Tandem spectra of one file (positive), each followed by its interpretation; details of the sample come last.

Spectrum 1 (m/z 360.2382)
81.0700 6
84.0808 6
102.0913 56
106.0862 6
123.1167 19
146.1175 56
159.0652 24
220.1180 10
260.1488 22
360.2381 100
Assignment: Likely formula C18H33NO6 ([M+H]+, ion C18H34NO6+). Class: Fatty Acyls. (p = 0.99). It comes off at 119 s.
Ranked candidates for C18H33NO6 [M+H]+: COC(=O)CCC(=O)OCCOCCN1C(C)(C)CC(O)CC1(C)C (in silico) 0.13; COC(=O)CCC(=O)OC1CC(C)(C)N(OCC(C)(C)O)C(C)(C)C1 0.07; other 0.80
Fragment ions: 81.0700 C6H9+; 84.0808 C5H10N+; 102.0913 C5H12NO+; 106.0862 C4H12NO2+; 146.1175 C7H16NO2+; 159.0652 C7H11O4+; 220.1180 C9H18NO5+; 260.1488 C12H22NO5+; 360.2381 precursor

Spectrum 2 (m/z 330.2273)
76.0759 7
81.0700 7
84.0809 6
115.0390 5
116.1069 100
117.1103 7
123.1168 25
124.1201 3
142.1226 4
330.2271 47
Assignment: Likely formula C17H31NO5 ([M+H]+, ion C17H32NO5+). (p = 0.97). It comes off at 126 s.
Ranked candidates for C17H31NO5 [M+H]+: COCCN1C(C)(C)CC(OC(=O)CCCC(=O)O)CC1(C)C (in silico) 0.09; COCCN1C(C)(C)CC(OC(=O)CCC(=O)OC)CC1(C)C (in silico) 0.06; other 0.85
Fragment ions: 76.0759 C3H10NO+; 81.0700 C6H9+; 84.0809 C5H10N+; 115.0390 C5H7O3+; 116.1069 C6H14NO+; 142.1226 C8H16NO+; 330.2271 precursor

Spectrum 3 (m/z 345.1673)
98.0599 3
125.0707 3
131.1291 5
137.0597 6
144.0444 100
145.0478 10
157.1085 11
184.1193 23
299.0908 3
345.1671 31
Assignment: Likely formula C16H20N6O3 ([M+H]+, ion C16H21N6O3+). Class: Indoles and derivatives. (p = 0.99). It comes off at 127 s.
Ranked candidates for C16H20N6O3 [M+H]+: N=C(NO)C(=N)NCCCCNC(=O)C(=O)c1c[nH]c2ccccc12 (in silico) 0.13; N=C(N)NCCCCNC(=O)C(=NO)C(=O)c1c[nH]c2ccccc12 (in silico) 0.06; other 0.81
Fragment ions: 131.1291 C5H15N4+; 137.0597 C8H9O2+; 144.0444 C9H6NO+; 157.1085 C6H13N4O+; 184.1193 C7H14N5O+; 345.1671 precursor

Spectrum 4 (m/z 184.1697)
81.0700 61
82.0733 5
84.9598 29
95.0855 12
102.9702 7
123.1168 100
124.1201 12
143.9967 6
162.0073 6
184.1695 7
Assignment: Ion formula C11H22NO+; adduct and structure open. (p = 0.99). It comes off at 128 s.
Fragment ions: 81.0700 C6H9+; 95.0855 C7H11+ (C4H11NO lost); 184.1695 precursor

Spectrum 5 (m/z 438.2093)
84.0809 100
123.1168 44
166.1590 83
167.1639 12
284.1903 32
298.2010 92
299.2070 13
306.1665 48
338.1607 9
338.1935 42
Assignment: Likely formula C20H33NO8 ([M+Na]+, ion C20H33NNaO8+). (p = 0.97). It comes off at 131 s.
Fragment ions: 84.0809 C5H10N+; 166.1590 C11H20N+; 298.2010 C16H28NO4+; 306.1665 C15H25NNaO4+; 338.1607 C17H24NO6+; 338.1935 C16H29NNaO5+

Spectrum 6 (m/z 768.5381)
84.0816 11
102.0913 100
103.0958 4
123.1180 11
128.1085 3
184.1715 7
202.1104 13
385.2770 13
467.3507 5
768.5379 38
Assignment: No confident match or formula. It comes off at 152 s.

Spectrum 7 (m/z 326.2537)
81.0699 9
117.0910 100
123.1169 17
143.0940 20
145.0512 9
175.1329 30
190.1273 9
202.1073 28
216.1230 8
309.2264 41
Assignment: Ion formula C15H36NO6+; adduct and structure open. Class: Organooxygen compounds. (p = 0.99). It comes off at 169 s.
Fragment ions: 81.0699 C6H9+; 117.0910 C6H13O2+; 175.1329 C9H19O3+; 309.2264 C15H33O6+ (NH3 lost)

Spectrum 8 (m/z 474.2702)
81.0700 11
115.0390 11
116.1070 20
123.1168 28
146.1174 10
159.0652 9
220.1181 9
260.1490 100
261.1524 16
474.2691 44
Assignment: Likely formula C23H39NO9 ([M+H]+, ion C23H40NO9+). Class: Carboxylic acids and derivatives. (p = 0.91). It comes off at 171 s.
Ranked candidates for C23H39NO9 [M+H]+: COC(=O)CCC(=O)OCCOCCN1C(C)(C)CC(OC(=O)CCC(=O)OC)CC1(C)C (in silico) 0.22; other 0.78
Fragment ions: 81.0700 C6H9+; 115.0390 C5H7O3+; 116.1070 C6H14NO+; 146.1174 C7H16NO2+; 159.0652 C7H11O4+; 220.1181 C9H18NO5+; 260.1490 C12H22NO5+; 474.2691 precursor

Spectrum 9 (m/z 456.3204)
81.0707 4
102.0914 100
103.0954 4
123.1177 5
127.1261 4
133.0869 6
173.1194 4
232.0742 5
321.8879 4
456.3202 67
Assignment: Unassigned. It comes off at 179 s.

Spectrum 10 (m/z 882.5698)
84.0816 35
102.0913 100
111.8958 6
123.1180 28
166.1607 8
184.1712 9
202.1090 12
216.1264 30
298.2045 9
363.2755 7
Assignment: Unknown. It comes off at 186 s.

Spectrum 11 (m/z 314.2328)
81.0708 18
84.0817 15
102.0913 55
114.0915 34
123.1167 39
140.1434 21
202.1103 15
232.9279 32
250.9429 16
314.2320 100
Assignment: Ion formula C17H32NO4+; adduct and structure open. (p = 0.97). It comes off at 190 s.
Fragment ions: 81.0708 C6H9+; 84.0817 C5H10N+; 102.0913 C5H12NO+; 114.0915 C6H12NO+; 140.1434 C9H18N+; 314.2320 precursor

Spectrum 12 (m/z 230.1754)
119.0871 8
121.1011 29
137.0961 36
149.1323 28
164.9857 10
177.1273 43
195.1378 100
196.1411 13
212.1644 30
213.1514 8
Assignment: Ion formula C12H24NO3+; adduct and structure open. Class: Lactones. (p = 1.00). It comes off at 203 s.
Fragment ions: 121.1011 C9H13+; 137.0961 C9H13O+ (C3H11NO2 lost); 149.1323 C11H17+ (CH7NO3 lost); 177.1273 C12H17O+ (2 H2O + NH3 lost); 195.1378 C12H19O2+ (H2O + NH3 lost); 212.1644 C12H22NO2+ (H2O lost)

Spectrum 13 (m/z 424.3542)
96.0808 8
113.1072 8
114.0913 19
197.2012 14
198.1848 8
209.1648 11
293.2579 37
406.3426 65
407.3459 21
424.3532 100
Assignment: Ion formula C24H46N3O3+; adduct and structure open. (p = 1.00). It comes off at 225 s.
Fragment ions: 96.0808 C6H10N+; 113.1072 C6H13N2+; 114.0913 C6H12NO+; 197.2012 C12H25N2+; 198.1848 C12H24NO+; 209.1648 C12H21N2O+; 293.2579 C18H33N2O+; 406.3426 C24H44N3O2+ (H2O lost); 424.3532 precursor

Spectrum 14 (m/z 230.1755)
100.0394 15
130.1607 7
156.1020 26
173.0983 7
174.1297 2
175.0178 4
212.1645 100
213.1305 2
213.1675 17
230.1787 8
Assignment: Likely formula C12H23NO3 ([M+H]+, ion C12H24NO3+). (p = 0.97). It comes off at 233 s.
Ranked candidates for C12H23NO3 [M+H]+: 4-(dibutylamino)-4-oxobutanoic acid, CCCCN(CCCC)C(=O)CCC(=O)O 0.32; 4-(octylamino)-4-oxobutanoic acid, CCCCCCCCNC(=O)CCC(=O)O 0.04; 4-[bis(2-methylpropyl)amino]-4-oxobutanoic acid, CC(C)CN(CC(C)C)C(=O)CCC(=O)O 0.04; other 0.60
Fragment ions: 100.0394 C4H6NO2+; 156.1020 C8H14NO2+ (C4H10O lost); 212.1645 C12H22NO2+ (H2O lost)

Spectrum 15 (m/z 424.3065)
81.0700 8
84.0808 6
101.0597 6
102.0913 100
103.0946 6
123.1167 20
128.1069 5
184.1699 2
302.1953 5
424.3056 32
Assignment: Ion formula C24H42NO5+; adduct and structure open. (p = 0.99). It comes off at 245 s.
Fragment ions: 81.0700 C6H9+; 84.0808 C5H10N+; 101.0597 C5H9O2+; 102.0913 C5H12NO+; 128.1069 C7H14NO+; 302.1953 C15H28NO5+; 424.3056 precursor

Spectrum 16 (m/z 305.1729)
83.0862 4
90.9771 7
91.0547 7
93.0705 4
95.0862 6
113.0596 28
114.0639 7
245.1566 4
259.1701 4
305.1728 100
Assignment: Ion formula C16H26NaO4+; adduct and structure open. This ion alone may not settle the call. (p = 0.92). It comes off at 255 s.
Fragment ions: 83.0862 C6H11+; 91.0547 C7H7+; 93.0705 C7H9+; 95.0862 C7H11+; 113.0596 C6H9O2+; 305.1728 precursor

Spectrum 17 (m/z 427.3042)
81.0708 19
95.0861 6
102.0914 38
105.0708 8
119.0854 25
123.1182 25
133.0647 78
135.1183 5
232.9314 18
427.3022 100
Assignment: Likely formula C22H44O6 ([M+Na]+, ion C22H44NaO6+). Class: Fatty Acyls. This ion alone may not settle the call. (p = 0.92). It comes off at 257 s.
Fragment ions: 81.0708 C6H9+; 95.0861 C7H11+; 105.0708 C8H9+; 119.0854 C9H11+; 133.0647 C9H9O+; 427.3022 precursor

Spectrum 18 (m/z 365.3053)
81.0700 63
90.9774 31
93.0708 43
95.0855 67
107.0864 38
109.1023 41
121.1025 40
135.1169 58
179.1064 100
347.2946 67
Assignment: Ion formula C23H41O3+; adduct and structure open. This ion alone may not settle the call. (p = 0.97). It comes off at 271 s.
Fragment ions: 81.0700 C6H9+; 93.0708 C7H9+; 95.0855 C7H11+; 107.0864 C8H11+; 135.1169 C10H15+; 179.1064 C11H15O2+; 347.2946 C23H39O2+ (H2O lost)

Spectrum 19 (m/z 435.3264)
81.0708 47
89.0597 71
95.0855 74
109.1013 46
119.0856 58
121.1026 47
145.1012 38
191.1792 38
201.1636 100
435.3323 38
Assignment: Ion formula C30H43O2+; adduct and structure open. Class: Prenol lipids. (p = 0.94). It comes off at 282 s.
Fragment ions: 81.0708 C6H9+; 95.0855 C7H11+; 109.1013 C8H13+; 119.0856 C9H11+; 145.1012 C11H13+; 191.1792 C14H23+; 201.1636 C15H21+

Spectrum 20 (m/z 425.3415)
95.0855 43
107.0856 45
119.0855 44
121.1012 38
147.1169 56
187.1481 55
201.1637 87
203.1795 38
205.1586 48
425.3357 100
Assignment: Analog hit: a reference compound | CC(=CCCC(C)C1CCC2(C)C3=CCC4C(C)(C)C(=O)CCC4(C)C3CCC12C)C(=O)O | [M+H]+ | delta -30.0106 | -CH2O. 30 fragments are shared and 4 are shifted. Formula C29H44O2, [M+H]+. Treat the relationship as a lead only. It comes off at 288 s.
Fragment ions: 95.0855 C7H11+; 107.0856 C8H11+; 119.0855 C9H11+; 121.1012 C9H13+; 147.1169 C11H15+; 187.1481 C14H19+; 201.1637 C15H21+; 203.1795 C15H23+; 205.1586 C14H21O+

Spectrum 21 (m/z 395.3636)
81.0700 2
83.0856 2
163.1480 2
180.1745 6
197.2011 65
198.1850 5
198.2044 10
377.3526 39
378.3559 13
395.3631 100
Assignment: Ion formula probably C24H47N2O2+. (p = 0.78). It comes off at 300 s.
Fragment ions: 180.1745 C12H22N+; 197.2011 C12H25N2+; 198.1850 C12H24NO+; 377.3526 C24H45N2O+ (H2O lost); 395.3631 precursor

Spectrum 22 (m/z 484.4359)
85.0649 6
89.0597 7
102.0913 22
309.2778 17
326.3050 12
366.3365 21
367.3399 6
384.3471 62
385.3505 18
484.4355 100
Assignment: Ion formula C29H58NO4+; adduct and structure open. (p = 0.96). It comes off at 301 s.
Fragment ions: 85.0649 C5H9O+; 102.0913 C5H12NO+; 309.2778 C20H37O2+; 326.3050 C20H40NO2+; 366.3365 C23H44NO2+; 384.3471 C23H46NO3+; 484.4355 precursor

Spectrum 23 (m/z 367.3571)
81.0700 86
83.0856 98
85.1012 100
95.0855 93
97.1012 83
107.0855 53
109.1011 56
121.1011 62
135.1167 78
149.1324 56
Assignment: Ion formula C24H47O2+; adduct and structure open. Class: Fatty Acyls. (p = 0.99). It comes off at 363 s.
Fragment ions: 81.0700 C6H9+; 83.0856 C6H11+; 85.1012 C6H13+; 95.0855 C7H11+; 97.1012 C7H13+; 107.0855 C8H11+; 109.1011 C8H13+; 121.1011 C9H13+; 135.1167 C10H15+; 149.1324 C11H17+

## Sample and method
Organism: Zea mays with Bacillus subtilis
Acquired on: Q-Exactive
Preparation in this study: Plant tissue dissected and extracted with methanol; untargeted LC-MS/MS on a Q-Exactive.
Treatment: Bacillus subtilis inoculation
Material: corn plant tissue
Extract: methanol
Study: Corn-Bacillus Interaction V
MassIVE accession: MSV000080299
